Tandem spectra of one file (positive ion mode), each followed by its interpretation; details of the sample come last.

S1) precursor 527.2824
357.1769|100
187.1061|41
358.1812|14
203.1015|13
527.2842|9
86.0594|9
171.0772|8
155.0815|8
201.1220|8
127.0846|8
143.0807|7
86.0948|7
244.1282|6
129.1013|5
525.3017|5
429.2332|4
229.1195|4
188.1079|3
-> C23H39N6O8+; most likely C23H38N6O8 as [M+H]+. No structure assigned. Confidence 0.93. RT 2.1 min.
Peaks: 527.2842: precursor; 429.2332: C19H33N4O7+; 357.1769: C15H25N4O6+; 244.1282: C10H18N3O4+; 203.1015: C8H15N2O4+; 201.1220: C9H17N2O3+; 171.0772: C7H11N2O3+; 155.0815: C7H11N2O2+; 143.0807: C6H11N2O2+; 86.0594: C4H8NO+
Ranked candidates for C23H38N6O8 [M+H]+: CC(C)CC(NC(=O)CN)C(=O)N1CC(O)CC1C(=O)NCC(=O)N1CCCC1C(=O)NC(C)C(=O)O (in silico) 8%; CCC(C)C(NC(=O)CN)C(=O)N1CC(O)CC1C(=O)NCC(=O)N1CCCC1C(=O)NC(C)C(=O)O (in silico) 4%; not listed 88%

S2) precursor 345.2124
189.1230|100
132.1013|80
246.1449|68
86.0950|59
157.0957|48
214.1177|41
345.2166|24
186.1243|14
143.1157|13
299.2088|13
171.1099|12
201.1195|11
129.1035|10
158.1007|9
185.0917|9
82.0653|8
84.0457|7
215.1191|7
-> C15H29N4O5+; most likely C15H28N4O5 as [M+H]+. No structure assigned. Class: Polypeptides. Confidence 0.97. RT 1.9 min.
Peaks: 299.2088: C14H27N4O3+; 246.1449: C10H20N3O4+; 214.1177: C9H16N3O3+; 189.1230: C8H17N2O3+; 185.0917: C8H13N2O3+; 157.0957: C7H13N2O2+; 132.1013: C6H14NO2+; 86.0950: C5H12N+; 82.0653: C5H8N+

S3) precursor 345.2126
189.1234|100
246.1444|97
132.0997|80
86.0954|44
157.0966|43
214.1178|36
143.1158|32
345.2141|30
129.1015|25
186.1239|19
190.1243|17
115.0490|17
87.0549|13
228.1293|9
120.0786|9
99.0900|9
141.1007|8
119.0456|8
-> C15H29N4O5+; most likely C15H28N4O5 as [M+H]+. No structure assigned. Class: Polypeptides. Confidence 0.97. RT 1.9 min.
Peaks: 345.2141: precursor; 246.1444: C10H20N3O4+; 214.1178: C9H16N3O3+; 189.1234: C8H17N2O3+; 186.1239: C8H16N3O2+; 157.0966: C7H13N2O2+; 141.1007: C7H13N2O+; 119.0456: C3H7N2O3+; 115.0490: C4H7N2O2+; 87.0549: C3H7N2O+; 86.0954: C5H12N+

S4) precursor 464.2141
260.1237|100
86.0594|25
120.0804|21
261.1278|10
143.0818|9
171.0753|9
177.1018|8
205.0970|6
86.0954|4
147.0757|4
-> C21H30N5O7+; most likely C21H29N5O7 as [M+H]+. No structure assigned. Confidence 0.97. RT 2.1 min.
Peaks: 260.1237: C10H18N3O5+; 205.0970: C11H13N2O2+; 177.1018: C10H13N2O+; 171.0753: C7H11N2O3+; 143.0818: C6H11N2O2+; 120.0804: C8H10N+; 86.0954: C5H12N+; 86.0594: C4H8NO+
Ranked candidates for C21H29N5O7 [M+H]+: CC(NC(=O)CNC(=O)C1CC(O)CN1C(=O)C(Cc1ccccc1)NC(=O)CN)C(=O)O (in silico) 22%; not listed 78%

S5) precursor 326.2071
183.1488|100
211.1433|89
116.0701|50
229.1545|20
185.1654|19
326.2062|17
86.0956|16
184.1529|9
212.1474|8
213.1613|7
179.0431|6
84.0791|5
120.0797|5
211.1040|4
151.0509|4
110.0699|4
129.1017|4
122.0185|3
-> C16H28N3O4+; most likely C16H27N3O4 as [M+H]+. No structure assigned. Confidence 0.96. RT 2.0 min.
Peaks: 326.2062: precursor; 229.1545: C11H21N2O3+; 211.1433: C11H19N2O2+; 185.1654: C10H21N2O+; 183.1488: C10H19N2O+; 151.0509: C7H7N2O2+; 120.0797: C8H10N+; 116.0701: C5H10NO2+; 86.0956: C5H12N+
Ranked candidates for C16H27N3O4 [M+H]+: Pro-Ile-Pro, CCC(C)C(NC(=O)C1CCCN1)C(=O)N1CCCC1C(=O)O 47%; Pro-Leu-Pro, CC(C)CC(NC(=O)C1CCCN1)C(=O)N1CCCC1C(=O)O 14%; not listed 39%

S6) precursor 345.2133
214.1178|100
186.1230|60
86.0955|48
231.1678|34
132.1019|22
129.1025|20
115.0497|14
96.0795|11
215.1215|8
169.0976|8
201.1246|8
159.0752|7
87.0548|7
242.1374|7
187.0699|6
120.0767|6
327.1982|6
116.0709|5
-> C15H29N4O5+; most likely C15H28N4O5 as [M+H]+. No structure assigned. Confidence 1.00. RT 2.1 min.
Peaks: 242.1374: C12H20NO4+; 231.1678: C11H23N2O3+; 214.1178: C9H16N3O3+; 187.0699: C7H11N2O4+; 186.1230: C8H16N3O2+; 169.0976: C8H13N2O2+; 159.0752: C6H11N2O3+; 132.1019: C6H14NO2+; 120.0767: C3H10N3O2+; 116.0709: C5H10NO2+; 115.0497: C4H7N2O2+; 96.0795: C6H10N+; 87.0548: C3H7N2O+; 86.0955: C5H12N+
Ranked candidates for C15H28N4O5 [M+H]+: Asn-Val-Leu, CC(C)CC(NC(=O)C(NC(=O)C(N)CC(N)=O)C(C)C)C(=O)O 6%; Asn-Val-Ile, CCC(C)C(NC(=O)C(NC(=O)C(N)CC(N)=O)C(C)C)C(=O)O 4%; not listed 90%

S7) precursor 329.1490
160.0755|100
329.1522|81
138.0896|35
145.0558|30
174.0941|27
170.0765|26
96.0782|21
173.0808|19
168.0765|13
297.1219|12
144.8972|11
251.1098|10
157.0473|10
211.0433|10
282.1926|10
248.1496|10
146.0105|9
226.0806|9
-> No confident match or formula. RT 2.9 min.

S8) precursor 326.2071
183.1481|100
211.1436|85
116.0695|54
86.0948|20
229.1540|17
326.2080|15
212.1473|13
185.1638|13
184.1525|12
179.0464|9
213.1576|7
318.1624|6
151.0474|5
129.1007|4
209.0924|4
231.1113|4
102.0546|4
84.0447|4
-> C16H28N3O4+; most likely C16H27N3O4 as [M+H]+. No structure assigned. Confidence 0.97. RT 1.9 min.
Peaks: 326.2080: precursor; 231.1113: C13H15N2O2+; 229.1540: C11H21N2O3+; 213.1576: C11H21N2O2+; 211.1436: C11H19N2O2+; 209.0924: C10H13N2O3+; 185.1638: C10H21N2O+; 183.1481: C10H19N2O+; 116.0695: C5H10NO2+
Ranked candidates for C16H27N3O4 [M+H]+: Pro-Ile-Pro, CCC(C)C(NC(=O)C1CCCN1)C(=O)N1CCCC1C(=O)O 22%; Pro-Leu-Pro, CC(C)CC(NC(=O)C1CCCN1)C(=O)N1CCCC1C(=O)O 11%; Ile-Pro-Pro, CCC(C)C(N)C(=O)N1CCCC1C(=O)N1CCCC1C(=O)O 7%; not listed 60%

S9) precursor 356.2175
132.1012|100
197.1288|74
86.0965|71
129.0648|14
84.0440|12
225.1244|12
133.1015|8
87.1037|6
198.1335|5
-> Composition C17H30N3O5+; not identified further. Confidence 1.00. RT 2.7 min.
Peaks: 225.1244: C11H17N2O3+; 197.1288: C10H17N2O2+; 133.1015: C10H13+; 132.1012: C6H14NO2+; 129.0648: C5H9N2O2+; 86.0965: C5H12N+; 84.0440: C4H6NO+

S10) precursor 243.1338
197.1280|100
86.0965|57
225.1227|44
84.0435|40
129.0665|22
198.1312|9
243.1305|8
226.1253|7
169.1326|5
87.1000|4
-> C11H19N2O4+; most likely C11H18N2O4 as [M+H]+. No structure assigned. Class: Carboxylic acids and derivatives. Confidence 0.83. RT 1.9 min.
Peaks: 243.1305: precursor; 225.1227: C11H17N2O3+; 197.1280: C10H17N2O2+; 169.1326: C9H17N2O+; 129.0665: C5H9N2O2+; 86.0965: C5H12N+; 84.0435: C4H6NO+
Ranked candidates for C11H18N2O4 [M+H]+: 3-(5-butan-2-yl-3,6-dioxopiperazin-2-yl)propanoic acid, CCC(C)C1NC(=O)C(CCC(=O)O)NC1=O 7%; PyroglutamylIsoleucine, CCC(C)C(NC(=O)C1CCC(=O)N1)C(=O)O 6%; Pyroglutamylleucine, CC(C)CC(NC(=O)C1CCC(=O)N1)C(=O)O 5%; not listed 82%

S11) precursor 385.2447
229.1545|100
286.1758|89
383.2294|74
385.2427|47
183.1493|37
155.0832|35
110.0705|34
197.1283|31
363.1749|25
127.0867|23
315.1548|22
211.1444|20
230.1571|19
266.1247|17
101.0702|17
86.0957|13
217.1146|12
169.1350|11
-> C18H33N4O5+; most likely C18H32N4O5 as [M+H]+. No structure assigned. Confidence 0.98. RT 2.1 min.
Peaks: 385.2427: precursor; 286.1758: C13H24N3O4+; 266.1247: C13H18N2O4+•; 229.1545: C11H21N2O3+; 211.1444: C11H19N2O2+; 197.1283: C10H17N2O2+; 183.1493: C10H19N2O+; 127.0867: C6H11N2O+; 110.0705: C5H8N3+; 101.0702: C4H9N2O+; 86.0957: C5H12N+

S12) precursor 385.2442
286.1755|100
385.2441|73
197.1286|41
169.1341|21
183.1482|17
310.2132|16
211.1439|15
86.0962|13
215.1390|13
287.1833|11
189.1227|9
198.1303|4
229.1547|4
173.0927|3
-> C18H33N4O5+; most likely C18H32N4O5 as [M+H]+. No structure assigned. Confidence 0.98. RT 2.0 min.
Peaks: 385.2441: precursor; 287.1833: C15H27O5+; 286.1755: C13H24N3O4+; 215.1390: C10H19N2O3+; 211.1439: C11H19N2O2+; 197.1286: C10H17N2O2+; 189.1227: C8H17N2O3+; 183.1482: C10H19N2O+; 169.1341: C9H17N2O+; 86.0962: C5H12N+
Ranked candidates for C18H32N4O5 [M+H]+: CC(C)CC(NC(=O)C1CCCN1C(=O)C(N)C(C)C)C(=O)NCC(=O)O (in silico) 15%; CCC(C)C(NC(=O)C1CCCN1C(=O)C(N)C(C)C)C(=O)NCC(=O)O (in silico) 4%; not listed 81%

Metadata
Species named by the depositors: Homo sapiens
Instrument: maXis
Study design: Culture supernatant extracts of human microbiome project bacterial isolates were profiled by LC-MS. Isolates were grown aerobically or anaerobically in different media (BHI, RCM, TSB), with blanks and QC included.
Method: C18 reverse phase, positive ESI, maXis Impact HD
Medium: brain heart infusion broth
Strain: Escherichia coli MS 124-1
Setting: aerobic
Material: culture supernatant
Extract: SPE, 100% methanol elution
Dataset: HMP cultures full set
Keywords: bacteria, cultures, gut
